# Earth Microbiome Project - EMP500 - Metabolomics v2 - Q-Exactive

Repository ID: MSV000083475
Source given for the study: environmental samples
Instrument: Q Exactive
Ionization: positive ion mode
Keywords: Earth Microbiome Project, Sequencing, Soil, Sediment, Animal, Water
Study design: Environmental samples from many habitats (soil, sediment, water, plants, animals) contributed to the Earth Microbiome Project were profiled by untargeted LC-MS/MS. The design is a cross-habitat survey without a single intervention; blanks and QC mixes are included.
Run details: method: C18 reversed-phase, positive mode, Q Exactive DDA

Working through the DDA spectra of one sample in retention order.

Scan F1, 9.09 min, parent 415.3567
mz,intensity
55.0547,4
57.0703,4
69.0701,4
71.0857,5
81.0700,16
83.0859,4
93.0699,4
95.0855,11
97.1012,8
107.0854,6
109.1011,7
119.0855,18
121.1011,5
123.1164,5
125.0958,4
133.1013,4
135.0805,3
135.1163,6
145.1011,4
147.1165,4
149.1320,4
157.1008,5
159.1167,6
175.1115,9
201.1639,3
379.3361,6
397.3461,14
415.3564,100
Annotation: Likely formula C28H46O2 ([M+H]+, ion C28H47O2+). Likely class: Steroids and steroid derivatives.
Structure candidates for C28H46O2 [M+H]+, most likely first: 12% 7-Ketocampesterol, CC(C)C(C)CCC(C)C1CCC2C3C(=O)C=C4CC(O)CCC4(C)C3CCC12C; 10% CC(C)C(C)CCC(C)C1CCC2C3C(C=O)=C4CC(O)CCC4(C)C3CCC12C; 4% 5a-Campestan-3,6-dion, CC(C)C(C)CCC(C)C1CCC2C3CC(=O)C4CC(=O)CCC4(C)C3CCC12C; 4% CCC(CCCC1CCC2C3C(=O)C=C4CC(O)CCC4(C)C3CCC12C)C(C)C; 3% CC(CCCC(C)(C)C)C1CCC2C3C(=O)C=C4CC(O)CCC4(C)C3CCC12C; 67% not listed
Assigned peaks: 55.0547: C4H7+; 57.0703: C4H9+; 69.0701: C5H9+; 71.0857: C5H11+; 81.0700: C6H9+; 83.0859: C6H11+; 93.0699: C7H9+; 95.0855: C7H11+; 97.1012: C7H13+; 107.0854: C8H11+; 109.1011: C8H13+; 119.0855: C9H11+; 121.1011: C9H13+; 123.1164: C9H15+; 125.0958: C8H13O+; 133.1013: C10H13+; 135.0805: C9H11O+; 135.1163: C10H15+; 145.1011: C11H13+; 147.1165: C11H15+; 149.1320: C11H17+; 157.1008: C12H13+; 159.1167: C12H15+; 175.1115: C12H15O+; 201.1639: C15H21+; 379.3361: C28H43+ (loss of 2 H2O); 397.3461: C28H45O+ (loss of H2O); 415.3564: C28H47O2+ (precursor)

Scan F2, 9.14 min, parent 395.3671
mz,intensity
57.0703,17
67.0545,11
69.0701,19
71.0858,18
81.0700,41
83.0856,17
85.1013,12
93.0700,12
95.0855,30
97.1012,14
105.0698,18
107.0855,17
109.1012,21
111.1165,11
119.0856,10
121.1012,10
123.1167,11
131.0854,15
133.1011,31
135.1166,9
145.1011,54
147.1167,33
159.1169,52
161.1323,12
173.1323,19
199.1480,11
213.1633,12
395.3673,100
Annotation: The ion is C29H47+. Likely class: Steroids and steroid derivatives.
Assigned peaks: 57.0703: C4H9+; 67.0545: C5H7+; 69.0701: C5H9+; 71.0858: C5H11+; 81.0700: C6H9+; 83.0856: C6H11+; 85.1013: C6H13+; 93.0700: C7H9+; 95.0855: C7H11+; 97.1012: C7H13+; 105.0698: C8H9+; 107.0855: C8H11+; 109.1012: C8H13+; 111.1165: C8H15+; 119.0856: C9H11+; 121.1012: C9H13+; 123.1167: C9H15+; 131.0854: C10H11+; 133.1011: C10H13+; 135.1166: C10H15+; 145.1011: C11H13+; 147.1167: C11H15+; 159.1169: C12H15+; 161.1323: C12H17+; 173.1323: C13H17+; 199.1480: C15H19+; 213.1633: C16H21+; 395.3673: C29H47+ (precursor)

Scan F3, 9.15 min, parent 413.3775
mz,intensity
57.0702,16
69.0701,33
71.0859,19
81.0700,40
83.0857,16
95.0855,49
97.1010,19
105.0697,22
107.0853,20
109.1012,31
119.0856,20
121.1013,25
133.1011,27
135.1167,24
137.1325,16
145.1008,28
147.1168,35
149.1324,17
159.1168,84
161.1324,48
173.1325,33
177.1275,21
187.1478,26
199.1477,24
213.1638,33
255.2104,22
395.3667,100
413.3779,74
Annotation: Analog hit: 7alpha-Hydroxycholesterol | CC(C)CCCC(C)C1CCC2C3C(O)C=C4CC(O)CCC4(C)C3CCC12C | [M+H-H2O]+ | delta +28.0313 | +C2H4. 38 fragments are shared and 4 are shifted. Ion formula C29H49O+.
Assigned peaks: 57.0702: C4H9+; 69.0701: C5H9+; 71.0859: C5H11+; 81.0700: C6H9+; 83.0857: C6H11+; 95.0855: C7H11+; 97.1010: C7H13+; 105.0697: C8H9+; 107.0853: C8H11+; 109.1012: C8H13+; 119.0856: C9H11+; 121.1013: C9H13+; 133.1011: C10H13+; 135.1167: C10H15+; 137.1325: C10H17+; 145.1008: C11H13+; 147.1168: C11H15+; 149.1324: C11H17+; 159.1168: C12H15+; 161.1324: C12H17+; 173.1325: C13H17+; 177.1275: C12H17O+; 187.1478: C14H19+; 199.1477: C15H19+; 213.1638: C16H21+; 255.2104: C19H27+; 395.3667: C29H47+ (loss of H2O); 413.3779: C29H49O+ (precursor)

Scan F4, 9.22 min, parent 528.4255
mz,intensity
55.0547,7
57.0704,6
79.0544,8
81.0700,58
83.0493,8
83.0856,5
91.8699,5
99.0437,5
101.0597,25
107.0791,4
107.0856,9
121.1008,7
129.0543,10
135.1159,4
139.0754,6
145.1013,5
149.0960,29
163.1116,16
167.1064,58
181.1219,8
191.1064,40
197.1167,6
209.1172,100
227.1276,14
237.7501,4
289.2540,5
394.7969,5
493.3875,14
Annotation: The ion is C30H58NO6+.
Assigned peaks: 55.0547: C4H7+; 57.0704: C4H9+; 79.0544: C6H7+; 81.0700: C6H9+; 83.0493: C5H7O+; 83.0856: C6H11+; 99.0437: C5H7O2+; 101.0597: C5H9O2+; 107.0856: C8H11+; 121.1008: C9H13+; 129.0543: C6H9O3+; 135.1159: C10H15+; 139.0754: C8H11O2+; 145.1013: C11H13+; 149.0960: C10H13O+; 163.1116: C11H15O+; 167.1064: C10H15O2+; 181.1219: C11H17O2+; 191.1064: C12H15O2+; 197.1167: C11H17O3+; 209.1172: C12H17O3+; 227.1276: C12H19O4+; 493.3875: C30H53O5+ (loss of H2O + NH3)

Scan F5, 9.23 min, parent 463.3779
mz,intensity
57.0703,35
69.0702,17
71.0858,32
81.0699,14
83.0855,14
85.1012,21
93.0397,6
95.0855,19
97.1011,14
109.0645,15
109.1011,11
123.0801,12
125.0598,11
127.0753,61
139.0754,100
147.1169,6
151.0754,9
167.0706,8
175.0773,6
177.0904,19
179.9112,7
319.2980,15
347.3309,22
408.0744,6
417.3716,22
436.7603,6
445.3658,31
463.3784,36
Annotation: The ion is C29H51O4+.
Assigned peaks: 57.0703: C4H9+; 69.0702: C5H9+; 71.0858: C5H11+; 81.0699: C6H9+; 83.0855: C6H11+; 85.1012: C6H13+; 95.0855: C7H11+; 97.1011: C7H13+; 109.0645: C7H9O+; 109.1011: C8H13+; 123.0801: C8H11O+; 125.0598: C7H9O2+; 127.0753: C7H11O2+; 139.0754: C8H11O2+; 147.1169: C11H15+; 151.0754: C9H11O2+; 167.0706: C9H11O3+; 177.0904: C11H13O2+; 347.3309: C24H43O+; 417.3716: C28H49O2+ (loss of CH2O2); 463.3784: C29H51O4+ (precursor)

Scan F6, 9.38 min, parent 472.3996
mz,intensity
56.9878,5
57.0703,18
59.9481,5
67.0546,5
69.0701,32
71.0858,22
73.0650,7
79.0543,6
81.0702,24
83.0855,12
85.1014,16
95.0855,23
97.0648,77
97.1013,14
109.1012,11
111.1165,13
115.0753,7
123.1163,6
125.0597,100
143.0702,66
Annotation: The ion is C27H54NO5+. Likely class: Fatty Acyls.
Assigned peaks: 57.0703: C4H9+; 67.0546: C5H7+; 69.0701: C5H9+; 71.0858: C5H11+; 73.0650: C4H9O+; 79.0543: C6H7+; 81.0702: C6H9+; 83.0855: C6H11+; 85.1014: C6H13+; 95.0855: C7H11+; 97.0648: C6H9O+; 97.1013: C7H13+; 109.1012: C8H13+; 111.1165: C8H15+; 115.0753: C6H11O2+; 123.1163: C9H15+; 125.0597: C7H9O2+; 143.0702: C7H11O3+

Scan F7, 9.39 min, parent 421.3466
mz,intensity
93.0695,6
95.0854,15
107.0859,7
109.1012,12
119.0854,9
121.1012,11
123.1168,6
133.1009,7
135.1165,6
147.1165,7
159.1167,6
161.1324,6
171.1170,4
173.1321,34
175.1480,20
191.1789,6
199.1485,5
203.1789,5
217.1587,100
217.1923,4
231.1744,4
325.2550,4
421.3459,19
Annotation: The ion is C30H45O+. Likely class: Prenol lipids.
Assigned peaks: 93.0695: C7H9+; 95.0854: C7H11+; 107.0859: C8H11+; 109.1012: C8H13+; 119.0854: C9H11+; 121.1012: C9H13+; 123.1168: C9H15+; 133.1009: C10H13+; 135.1165: C10H15+; 147.1165: C11H15+; 159.1167: C12H15+; 161.1324: C12H17+; 171.1170: C13H15+; 173.1321: C13H17+; 175.1480: C13H19+; 191.1789: C14H23+; 199.1485: C15H19+; 203.1789: C15H23+; 217.1587: C15H21O+; 231.1744: C16H23O+; 421.3459: C30H45O+ (precursor)

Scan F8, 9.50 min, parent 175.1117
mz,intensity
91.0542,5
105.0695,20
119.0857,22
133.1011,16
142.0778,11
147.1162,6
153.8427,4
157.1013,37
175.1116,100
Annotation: The ion is C12H15O+.
Assigned peaks: 91.0542: C7H7+ (loss of C5H8O); 105.0695: C8H9+ (loss of C4H6O); 119.0857: C9H11+ (loss of C3H4O); 133.1011: C10H13+ (loss of C2H2O); 142.0778: C11H10+•; 147.1162: C11H15+ (loss of CO); 157.1013: C12H13+ (loss of H2O); 175.1116: C12H15O+ (precursor)

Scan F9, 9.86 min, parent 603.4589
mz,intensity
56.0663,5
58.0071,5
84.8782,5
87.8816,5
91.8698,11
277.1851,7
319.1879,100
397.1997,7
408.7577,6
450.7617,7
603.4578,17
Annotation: Not annotated.

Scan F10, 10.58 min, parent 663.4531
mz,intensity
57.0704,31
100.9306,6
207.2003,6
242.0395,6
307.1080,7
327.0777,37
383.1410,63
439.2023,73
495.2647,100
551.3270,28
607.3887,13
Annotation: Unassigned.

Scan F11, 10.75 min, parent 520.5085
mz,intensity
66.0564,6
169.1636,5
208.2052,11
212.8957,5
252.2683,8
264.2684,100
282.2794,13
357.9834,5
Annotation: [M+H-H2O]+ of Cer 18:1;O2/16:0, C34H67NO3 (rule-based lipid annotation).
Assigned peaks: 208.2052: C14H26N+; 252.2683: C17H34N+; 264.2684: C18H34N+; 282.2794: C18H36NO+

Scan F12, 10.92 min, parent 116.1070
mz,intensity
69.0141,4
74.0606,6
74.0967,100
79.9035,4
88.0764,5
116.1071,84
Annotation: The ion is C6H14NO+.
Assigned peaks: 74.0606: C3H8NO+ (loss of C3H6); 74.0967: C4H12N+ (loss of C2H2O); 88.0764: C4H10NO+ (loss of C2H4); 116.1071: C6H14NO+ (precursor)

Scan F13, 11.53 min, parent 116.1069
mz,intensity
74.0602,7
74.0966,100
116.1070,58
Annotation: The ion is C6H14NO+. Likely class: Carboxylic acids and derivatives.
Assigned peaks: 74.0602: C3H8NO+ (loss of C3H6); 74.0966: C4H12N+ (loss of C2H2O); 116.1070: C6H14NO+ (precursor)

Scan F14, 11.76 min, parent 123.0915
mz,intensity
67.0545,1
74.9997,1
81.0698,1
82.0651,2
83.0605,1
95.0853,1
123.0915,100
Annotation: The ion is C7H11N2+.
Assigned peaks: 67.0545: C5H7+ (loss of C2H4N2); 81.0698: C6H9+ (loss of CH2N2); 82.0651: C5H8N+ (loss of C2H3N); 83.0605: C4H7N2+ (loss of C3H4); 123.0915: C7H11N2+ (precursor)

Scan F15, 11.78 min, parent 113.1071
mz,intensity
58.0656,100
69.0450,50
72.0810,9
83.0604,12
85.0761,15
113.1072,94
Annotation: Likely formula C6H12N2 ([M+H]+, ion C6H13N2+). Likely class: Organonitrogen compounds.
Structure candidates for C6H13N2 [M]+, most likely first: 15% cyanomethyl-ethyl-dimethylazanium, CC[N+](C)(C)CC#N; 85% not listed
Assigned peaks: 58.0656: C3H8N+ (loss of C3H5N); 69.0450: C3H5N2+ (loss of C3H8); 72.0810: C4H10N+ (loss of C2H3N); 83.0604: C4H7N2+ (loss of C2H6); 85.0761: C4H9N2+ (loss of C2H4); 113.1072: C6H13N2+ (precursor)

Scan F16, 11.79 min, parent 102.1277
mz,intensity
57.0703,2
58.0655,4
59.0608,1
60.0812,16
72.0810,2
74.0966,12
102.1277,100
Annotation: The ion is C6H16N+. Likely class: Organonitrogen compounds.
Assigned peaks: 57.0703: C4H9+ (loss of C2H7N); 58.0655: C3H8N+ (loss of C3H8); 60.0812: C3H10N+ (loss of C3H6); 72.0810: C4H10N+ (loss of C2H6); 74.0966: C4H12N+ (loss of C2H4); 102.1277: C6H16N+ (precursor)

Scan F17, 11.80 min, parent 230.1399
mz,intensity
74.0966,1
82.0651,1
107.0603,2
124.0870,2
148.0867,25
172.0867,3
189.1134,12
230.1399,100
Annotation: The ion is C12H16N5+. Likely class: Diazines.
Assigned peaks: 74.0966: C4H12N+; 82.0651: C5H8N+; 107.0603: C6H7N2+; 124.0870: C6H10N3+; 148.0867: C8H10N3+ (loss of C4H6N2); 172.0867: C10H10N3+ (loss of C2H6N2); 189.1134: C10H13N4+ (loss of C2H3N); 230.1399: C12H16N5+ (precursor)

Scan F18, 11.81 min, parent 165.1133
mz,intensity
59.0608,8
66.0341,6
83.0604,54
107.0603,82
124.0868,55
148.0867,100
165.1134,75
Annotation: The ion is C8H13N4+.
Assigned peaks: 59.0608: C2H7N2+; 66.0341: C4H4N+ (loss of C4H9N3); 83.0604: C4H7N2+ (loss of C4H6N2); 107.0603: C6H7N2+ (loss of C2H6N2); 124.0868: C6H10N3+ (loss of C2H3N); 148.0867: C8H10N3+ (loss of NH3); 165.1134: C8H13N4+ (precursor)

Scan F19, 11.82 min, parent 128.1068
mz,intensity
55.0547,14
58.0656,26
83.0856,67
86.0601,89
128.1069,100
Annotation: The ion is C7H14NO+.
Assigned peaks: 55.0547: C4H7+ (loss of C3H7NO); 58.0656: C3H8N+ (loss of C4H6O); 83.0856: C6H11+ (loss of CH3NO); 86.0601: C4H8NO+ (loss of C3H6); 128.1069: C7H14NO+ (precursor)
